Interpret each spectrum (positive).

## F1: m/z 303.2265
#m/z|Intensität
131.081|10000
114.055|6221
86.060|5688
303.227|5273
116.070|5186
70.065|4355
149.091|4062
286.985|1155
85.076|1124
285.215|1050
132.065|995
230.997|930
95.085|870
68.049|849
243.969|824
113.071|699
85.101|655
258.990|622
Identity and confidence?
Ion C15H31N2O4+, likely [M+H]+ of C15H30N2O4; structure open. Confidence 0.99. tR 7.5 min.
Peak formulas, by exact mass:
68.049 C4H6N+
70.065 C4H8N+
85.076 C4H9N2+
85.101 C6H13+
86.060 C4H8NO+
95.085 C7H11+
113.071 C5H9N2O+
114.055 C5H8NO2+
116.070 C5H10NO2+
131.081 C5H11N2O2+
132.065 C5H10NO3+
149.091 C5H13N2O3+
303.227 C15H31N2O4+ precursor

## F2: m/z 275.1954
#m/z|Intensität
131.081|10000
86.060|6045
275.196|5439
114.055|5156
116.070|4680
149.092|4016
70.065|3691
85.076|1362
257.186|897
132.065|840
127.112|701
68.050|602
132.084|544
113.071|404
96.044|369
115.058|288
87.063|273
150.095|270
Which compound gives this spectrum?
Ion formula C13H27N2O4+; adduct and structure open. Confidence 1.00. tR 6.0 min.
Peak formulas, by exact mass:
68.050 C4H6N+
70.065 C4H8N+
85.076 C4H9N2+
86.060 C4H8NO+
113.071 C5H9N2O+
114.055 C5H8NO2+
116.070 C5H10NO2+
127.112 C8H15O+
131.081 C5H11N2O2+
132.065 C5H10NO3+
149.092 C5H13N2O3+
257.186 C13H25N2O3+ (loss of H2O)
275.196 C13H27N2O4+ precursor

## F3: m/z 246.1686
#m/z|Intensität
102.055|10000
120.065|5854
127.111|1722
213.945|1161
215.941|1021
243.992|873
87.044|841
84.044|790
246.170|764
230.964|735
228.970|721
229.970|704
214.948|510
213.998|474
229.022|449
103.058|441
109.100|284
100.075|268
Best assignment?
Ion formula C12H24NO4+; adduct and structure open. Confidence 1.00. tR 7.3 min.
Peak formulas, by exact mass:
84.044 C4H6NO+
87.044 C4H7O2+
102.055 C4H8NO2+
120.065 C4H10NO3+
127.111 C8H15O+
246.170 C12H24NO4+ precursor

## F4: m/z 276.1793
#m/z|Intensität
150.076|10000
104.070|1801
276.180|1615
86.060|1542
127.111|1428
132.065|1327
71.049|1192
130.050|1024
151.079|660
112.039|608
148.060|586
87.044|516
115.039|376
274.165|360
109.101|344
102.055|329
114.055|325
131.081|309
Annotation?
Best ion formula, uncertain: C13H26NO5+. Confidence 0.82. tR 7.1 min.
Peak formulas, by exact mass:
71.049 C4H7O+
86.060 C4H8NO+
87.044 C4H7O2+
104.070 C4H10NO2+
112.039 C5H6NO2+
127.111 C8H15O+
130.050 C5H8NO3+
132.065 C5H10NO3+
148.060 C5H10NO4+
150.076 C5H12NO4+
276.180 C13H26NO5+ precursor

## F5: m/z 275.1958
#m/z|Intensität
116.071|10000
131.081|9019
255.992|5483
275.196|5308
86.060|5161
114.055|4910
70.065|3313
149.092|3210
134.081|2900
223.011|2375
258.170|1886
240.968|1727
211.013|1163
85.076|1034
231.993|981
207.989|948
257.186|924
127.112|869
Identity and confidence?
Ion C13H27N2O4+, likely [M+H]+ of C13H26N2O4; structure open. Confidence 0.99. tR 6.3 min.
Peak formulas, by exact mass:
70.065 C4H8N+
85.076 C4H9N2+
86.060 C4H8NO+
114.055 C5H8NO2+
116.071 C5H10NO2+
127.112 C8H15O+
131.081 C5H11N2O2+
134.081 C5H12NO3+
149.092 C5H13N2O3+
257.186 C13H25N2O3+ (loss of H2O)
258.170 C13H24NO4+ (loss of NH3)
275.196 C13H27N2O4+ precursor

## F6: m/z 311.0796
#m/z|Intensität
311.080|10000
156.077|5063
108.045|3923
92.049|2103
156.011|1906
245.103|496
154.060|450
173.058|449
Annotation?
[M+H]+, C12H14N4O4S, COc1cc(NS(=O)(=O)c2ccc(N)cc2)nc(OC)n1, Sulfadimethoxine [level 2] Could also be Sulfadoxine (COc1ncnc(NS(=O)(=O)c2ccc(N)cc2)c1OC). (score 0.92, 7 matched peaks). tR 6.1 min.
Peak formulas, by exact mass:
92.049 C6H6N+
108.045 C6H6NO+
154.060 C6H8N3O2+
156.011 C6H6NO2S+
156.077 C6H10N3O2+
245.103 C12H13N4O2+ (loss of H2O2S)
311.080 C12H15N4O4S+ precursor

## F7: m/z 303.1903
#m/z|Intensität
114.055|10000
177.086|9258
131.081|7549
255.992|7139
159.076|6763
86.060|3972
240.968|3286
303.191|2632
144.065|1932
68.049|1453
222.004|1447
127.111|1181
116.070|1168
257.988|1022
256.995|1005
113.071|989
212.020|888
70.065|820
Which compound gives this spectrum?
Best ion formula, uncertain: C14H27N2O5+. Confidence 0.80. tR 6.7 min.
Peak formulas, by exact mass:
68.049 C4H6N+
70.065 C4H8N+
86.060 C4H8NO+
113.071 C5H9N2O+
114.055 C5H8NO2+
116.070 C5H10NO2+
127.111 C8H15O+
131.081 C5H11N2O2+
144.065 C6H10NO3+
159.076 C6H11N2O3+
177.086 C6H13N2O4+
303.191 C14H27N2O5+ precursor

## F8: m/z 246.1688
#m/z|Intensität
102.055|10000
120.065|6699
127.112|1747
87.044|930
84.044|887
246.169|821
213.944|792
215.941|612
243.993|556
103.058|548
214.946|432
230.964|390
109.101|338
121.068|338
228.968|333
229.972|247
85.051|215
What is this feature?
Ion formula C12H24NO4+; adduct and structure open. Confidence 1.00. tR 7.4 min.
Peak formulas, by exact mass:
84.044 C4H6NO+
87.044 C4H7O2+
102.055 C4H8NO2+
120.065 C4H10NO3+
127.112 C8H15O+
246.169 C12H24NO4+ precursor

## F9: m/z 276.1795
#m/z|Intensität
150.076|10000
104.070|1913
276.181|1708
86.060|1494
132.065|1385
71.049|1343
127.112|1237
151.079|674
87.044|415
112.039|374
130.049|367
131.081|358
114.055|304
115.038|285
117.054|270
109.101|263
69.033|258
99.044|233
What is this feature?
Level 3: related to the [M+H]+ ion of Thr-C8:0, CCCCCCCC(=O)NC(C(=O)O)C(C)O, with +CH2O (+30.0106 Da). (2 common, 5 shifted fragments) So [M+H]+ of C13H25NO5. The scaffold is a hypothesis. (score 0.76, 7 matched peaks). tR 7.1 min.
Peak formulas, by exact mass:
86.060 C4H8NO+
104.070 C4H10NO2+
109.101 C8H13+
114.055 C5H8NO2+
115.038 C5H7O3+
127.112 C8H15O+
132.065 C5H10NO3+
150.076 C5H12NO4+
276.181 C13H26NO5+ precursor

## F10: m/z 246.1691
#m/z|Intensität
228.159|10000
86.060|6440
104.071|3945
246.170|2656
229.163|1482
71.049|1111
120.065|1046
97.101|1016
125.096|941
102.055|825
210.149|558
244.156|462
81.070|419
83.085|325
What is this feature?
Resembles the [M+H]+ spectrum of 3-hydroxylauroyl GABA (CCCCCCCCCC(O)CC(=O)NCCCC(=O)O, m/z 302.2326); the precursor differs by -C4H8. (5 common, 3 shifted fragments) That gives C12H23NO4 ([M+H]+). Treat the relationship as a lead only. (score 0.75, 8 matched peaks). tR 6.0 min.
Peak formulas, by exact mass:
81.070 C6H9+
83.085 C6H11+
86.060 C4H8NO+
97.101 C7H13+
104.071 C4H10NO2+
125.096 C8H13O+
210.149 C12H20NO2+ (loss of 2 H2O)
228.159 C12H22NO3+ (loss of H2O)
246.170 C12H24NO4+ precursor

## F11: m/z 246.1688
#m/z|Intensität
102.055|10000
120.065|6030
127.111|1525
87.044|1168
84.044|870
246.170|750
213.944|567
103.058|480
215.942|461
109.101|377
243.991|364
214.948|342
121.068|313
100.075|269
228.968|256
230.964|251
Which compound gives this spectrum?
Ion formula C12H24NO4+; adduct and structure open. Confidence 1.00. tR 7.4 min.
Peak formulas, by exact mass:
84.044 C4H6NO+
87.044 C4H7O2+
102.055 C4H8NO2+
120.065 C4H10NO3+
127.111 C8H15O+
246.170 C12H24NO4+ precursor

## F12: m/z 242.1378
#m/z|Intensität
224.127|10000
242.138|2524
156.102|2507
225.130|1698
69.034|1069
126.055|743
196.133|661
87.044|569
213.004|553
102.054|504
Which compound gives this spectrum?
Ion formula C12H20NO4+; adduct and structure open. Confidence 1.00. tR 6.1 min.
Peak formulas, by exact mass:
69.034 C4H5O+
87.044 C4H7O2+
102.054 C4H8NO2+
126.055 C6H8NO2+
156.102 C8H14NO2+ (loss of C4H6O2)
196.133 C11H18NO2+ (loss of CH2O2)
224.127 C12H18NO3+ (loss of H2O)
242.138 C12H20NO4+ precursor

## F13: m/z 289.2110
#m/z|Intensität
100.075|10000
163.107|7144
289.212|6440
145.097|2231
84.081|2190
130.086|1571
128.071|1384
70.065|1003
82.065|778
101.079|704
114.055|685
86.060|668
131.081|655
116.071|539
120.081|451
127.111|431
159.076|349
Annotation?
Ion C14H29N2O4+, likely [M+H]+ of C14H28N2O4; structure open. Confidence 0.99. tR 6.1 min.
Peak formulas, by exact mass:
70.065 C4H8N+
82.065 C5H8N+
84.081 C5H10N+
86.060 C4H8NO+
100.075 C5H10NO+
114.055 C5H8NO2+
116.071 C5H10NO2+
120.081 C8H10N+
127.111 C8H15O+
128.071 C6H10NO2+
130.086 C6H12NO2+
131.081 C5H11N2O2+
145.097 C6H13N2O2+
163.107 C6H15N2O3+
289.212 C14H29N2O4+ precursor

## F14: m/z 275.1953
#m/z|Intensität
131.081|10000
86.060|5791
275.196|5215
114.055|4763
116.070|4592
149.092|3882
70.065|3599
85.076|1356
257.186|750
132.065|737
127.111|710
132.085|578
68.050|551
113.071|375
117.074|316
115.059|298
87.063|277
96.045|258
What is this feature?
Ion formula C13H27N2O4+; adduct and structure open. Confidence 1.00. tR 6.1 min.
Peak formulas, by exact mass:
68.050 C4H6N+
70.065 C4H8N+
85.076 C4H9N2+
86.060 C4H8NO+
114.055 C5H8NO2+
116.070 C5H10NO2+
127.111 C8H15O+
131.081 C5H11N2O2+
132.065 C5H10NO3+
149.092 C5H13N2O3+
257.186 C13H25N2O3+ (loss of H2O)
275.196 C13H27N2O4+ precursor

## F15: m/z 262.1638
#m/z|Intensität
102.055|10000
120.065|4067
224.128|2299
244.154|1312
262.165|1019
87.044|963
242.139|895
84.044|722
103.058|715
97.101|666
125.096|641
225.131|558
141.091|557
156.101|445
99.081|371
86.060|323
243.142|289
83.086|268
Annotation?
Ion C12H24NO5+, likely [M+H]+ of C12H23NO5; structure open. Confidence 0.96. tR 6.1 min.
Peak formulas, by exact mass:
84.044 C4H6NO+
87.044 C4H7O2+
97.101 C7H13+
102.055 C4H8NO2+
120.065 C4H10NO3+
125.096 C8H13O+
141.091 C8H13O2+
156.101 C8H14NO2+
244.154 C12H22NO4+ (loss of H2O)
262.165 C12H24NO5+ precursor

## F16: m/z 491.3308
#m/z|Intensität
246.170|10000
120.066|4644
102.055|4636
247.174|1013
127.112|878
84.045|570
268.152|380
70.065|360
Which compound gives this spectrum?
Ion formula C24H47N2O8+; adduct and structure open. Confidence 0.98. tR 7.4 min.
Peak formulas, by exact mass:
84.045 C4H6NO+
102.055 C4H8NO2+
120.066 C4H10NO3+
127.112 C8H15O+
246.170 C12H24NO4+

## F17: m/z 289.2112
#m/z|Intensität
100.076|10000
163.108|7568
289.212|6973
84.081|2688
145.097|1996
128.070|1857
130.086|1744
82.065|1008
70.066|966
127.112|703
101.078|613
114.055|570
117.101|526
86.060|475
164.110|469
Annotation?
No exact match. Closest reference: Lys-C8:0, CCCCCCCC(=O)NC(CCCCN)C(=O)O ([M+H]+ 273.2173), shifted by +15.9949 (+O). 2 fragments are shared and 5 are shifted. So [M+H]+ of C14H28N2O4. The link is tentative. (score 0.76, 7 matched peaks). tR 6.2 min.
Peak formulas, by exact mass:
84.081 C5H10N+
100.076 C5H10NO+
127.112 C8H15O+
128.070 C6H10NO2+
130.086 C6H12NO2+
145.097 C6H13N2O2+
163.108 C6H15N2O3+
289.212 C14H29N2O4+ precursor

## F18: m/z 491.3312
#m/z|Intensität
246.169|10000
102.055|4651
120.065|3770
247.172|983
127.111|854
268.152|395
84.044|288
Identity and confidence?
Ion formula C24H47N2O8+; adduct and structure open. Confidence 0.98. tR 7.5 min.
Peak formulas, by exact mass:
102.055 C4H8NO2+
120.065 C4H10NO3+
127.111 C8H15O+
246.169 C12H24NO4+

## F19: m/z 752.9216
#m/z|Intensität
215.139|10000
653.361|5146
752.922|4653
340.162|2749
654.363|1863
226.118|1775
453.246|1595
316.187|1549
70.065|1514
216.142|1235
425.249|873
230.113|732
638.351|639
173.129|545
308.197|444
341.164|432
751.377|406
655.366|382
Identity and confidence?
No annotation. tR 6.1 min.

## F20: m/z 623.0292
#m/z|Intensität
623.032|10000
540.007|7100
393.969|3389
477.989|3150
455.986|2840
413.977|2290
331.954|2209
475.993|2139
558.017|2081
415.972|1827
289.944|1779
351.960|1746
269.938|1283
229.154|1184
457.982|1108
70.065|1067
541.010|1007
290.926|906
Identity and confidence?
No confident match or formula. tR 7.4 min.

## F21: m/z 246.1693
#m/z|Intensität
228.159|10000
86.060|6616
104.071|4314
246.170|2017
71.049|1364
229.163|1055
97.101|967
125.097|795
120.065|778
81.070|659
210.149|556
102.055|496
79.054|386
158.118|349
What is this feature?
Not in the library, but it fragments like 3-hydroxylauroyl GABA (CCCCCCCCCC(O)CC(=O)NCCCC(=O)O) offset by -56.0626 = -C4H8. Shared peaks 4, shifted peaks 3. So [M+H]+ of C12H23NO4. Treat the relationship as a lead only. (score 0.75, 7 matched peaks). tR 6.1 min.
Peak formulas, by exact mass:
81.070 C6H9+
86.060 C4H8NO+
97.101 C7H13+
104.071 C4H10NO2+
125.097 C8H13O+
210.149 C12H20NO2+ (loss of 2 H2O)
228.159 C12H22NO3+ (loss of H2O)
246.170 C12H24NO4+ precursor

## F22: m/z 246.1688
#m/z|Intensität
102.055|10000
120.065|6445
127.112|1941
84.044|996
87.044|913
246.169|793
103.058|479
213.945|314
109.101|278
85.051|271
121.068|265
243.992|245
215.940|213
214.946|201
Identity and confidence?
Ion formula C12H24NO4+; adduct and structure open. Confidence 1.00. tR 7.6 min.
Peak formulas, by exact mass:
84.044 C4H6NO+
87.044 C4H7O2+
102.055 C4H8NO2+
120.065 C4H10NO3+
127.112 C8H15O+
246.169 C12H24NO4+ precursor

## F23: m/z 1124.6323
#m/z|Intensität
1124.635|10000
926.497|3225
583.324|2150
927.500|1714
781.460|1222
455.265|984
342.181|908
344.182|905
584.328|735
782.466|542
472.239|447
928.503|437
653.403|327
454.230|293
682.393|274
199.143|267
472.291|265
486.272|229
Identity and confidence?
No annotation. tR 6.8 min.

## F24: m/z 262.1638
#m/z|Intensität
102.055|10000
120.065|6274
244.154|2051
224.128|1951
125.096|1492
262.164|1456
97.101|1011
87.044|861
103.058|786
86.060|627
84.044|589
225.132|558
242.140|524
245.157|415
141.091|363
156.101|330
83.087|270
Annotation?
Ion C12H24NO5+, likely [M+H]+ of C12H23NO5; structure open. Confidence 0.97. tR 6.1 min.
Peak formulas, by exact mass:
84.044 C4H6NO+
86.060 C4H8NO+
87.044 C4H7O2+
97.101 C7H13+
102.055 C4H8NO2+
120.065 C4H10NO3+
125.096 C8H13O+
244.154 C12H22NO4+ (loss of H2O)
262.164 C12H24NO5+ precursor

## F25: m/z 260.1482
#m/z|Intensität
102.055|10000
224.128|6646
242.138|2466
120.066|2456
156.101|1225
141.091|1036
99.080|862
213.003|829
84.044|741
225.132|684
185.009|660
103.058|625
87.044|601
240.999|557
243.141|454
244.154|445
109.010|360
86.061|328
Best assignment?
Ion C12H22NO5+, likely [M+H]+ of C12H21NO5; structure open. Confidence 0.99. tR 6.2 min.
Peak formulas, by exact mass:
84.044 C4H6NO+
87.044 C4H7O2+
99.080 C6H11O+
102.055 C4H8NO2+
120.066 C4H10NO3+
141.091 C8H13O2+
156.101 C8H14NO2+
224.128 C12H18NO3+ (loss of 2 H2O)
242.138 C12H20NO4+ (loss of H2O)

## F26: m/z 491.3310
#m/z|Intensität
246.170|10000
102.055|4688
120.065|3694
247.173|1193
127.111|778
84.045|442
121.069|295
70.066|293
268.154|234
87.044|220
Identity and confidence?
Ion formula C24H47N2O8+; adduct and structure open. Confidence 0.98. tR 7.5 min.
Peak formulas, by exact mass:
84.045 C4H6NO+
102.055 C4H8NO2+
120.065 C4H10NO3+
127.111 C8H15O+
246.170 C12H24NO4+

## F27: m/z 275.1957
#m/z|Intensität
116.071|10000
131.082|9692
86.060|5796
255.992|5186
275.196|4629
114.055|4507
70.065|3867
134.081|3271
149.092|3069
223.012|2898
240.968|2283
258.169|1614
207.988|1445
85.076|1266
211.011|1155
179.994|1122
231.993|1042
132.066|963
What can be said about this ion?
Ion C13H27N2O4+, likely [M+H]+ of C13H26N2O4; structure open. Confidence 0.99. tR 6.3 min.
Peak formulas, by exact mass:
70.065 C4H8N+
85.076 C4H9N2+
86.060 C4H8NO+
114.055 C5H8NO2+
116.071 C5H10NO2+
131.082 C5H11N2O2+
132.066 C5H10NO3+
134.081 C5H12NO3+
149.092 C5H13N2O3+
258.169 C13H24NO4+ (loss of NH3)
275.196 C13H27N2O4+ precursor

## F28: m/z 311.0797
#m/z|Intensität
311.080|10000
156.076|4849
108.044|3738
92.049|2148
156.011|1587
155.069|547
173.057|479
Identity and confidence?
Neutral formula C12H14N4O4S ([M+H]+); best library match Sulfadimethoxine, SMILES COc1cc(NS(=O)(=O)c2ccc(N)cc2)nc(OC)n1. Alternative with the same formula: Sulfadoxine (COc1ncnc(NS(=O)(=O)c2ccc(N)cc2)c1OC). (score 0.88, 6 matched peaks). tR 6.1 min.
Peak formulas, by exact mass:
92.049 C6H6N+
108.044 C6H6NO+
155.069 C6H9N3O2+•
156.011 C6H6NO2S+
156.076 C6H10N3O2+
311.080 C12H15N4O4S+ precursor

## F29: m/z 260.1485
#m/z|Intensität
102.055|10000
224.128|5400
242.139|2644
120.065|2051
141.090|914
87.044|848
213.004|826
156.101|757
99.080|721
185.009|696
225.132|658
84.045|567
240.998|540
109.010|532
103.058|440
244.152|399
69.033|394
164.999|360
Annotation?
Ion C12H22NO5+, likely [M+H]+ of C12H21NO5; structure open. Confidence 0.99. tR 6.2 min.
Peak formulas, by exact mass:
84.045 C4H6NO+
87.044 C4H7O2+
99.080 C6H11O+
102.055 C4H8NO2+
120.065 C4H10NO3+
141.090 C8H13O2+
156.101 C8H14NO2+
224.128 C12H18NO3+ (loss of 2 H2O)
242.139 C12H20NO4+ (loss of H2O)

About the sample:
Sample origin: Burkholderia cenocepacia
Mass spectrometer: impact II
Sample: genotype: hmgA mutant (pyomelanin-producing); extract: C18 SPE; strain: K56-2; medium: M9 minimal medium; method: positive mode, impact II
Dataset: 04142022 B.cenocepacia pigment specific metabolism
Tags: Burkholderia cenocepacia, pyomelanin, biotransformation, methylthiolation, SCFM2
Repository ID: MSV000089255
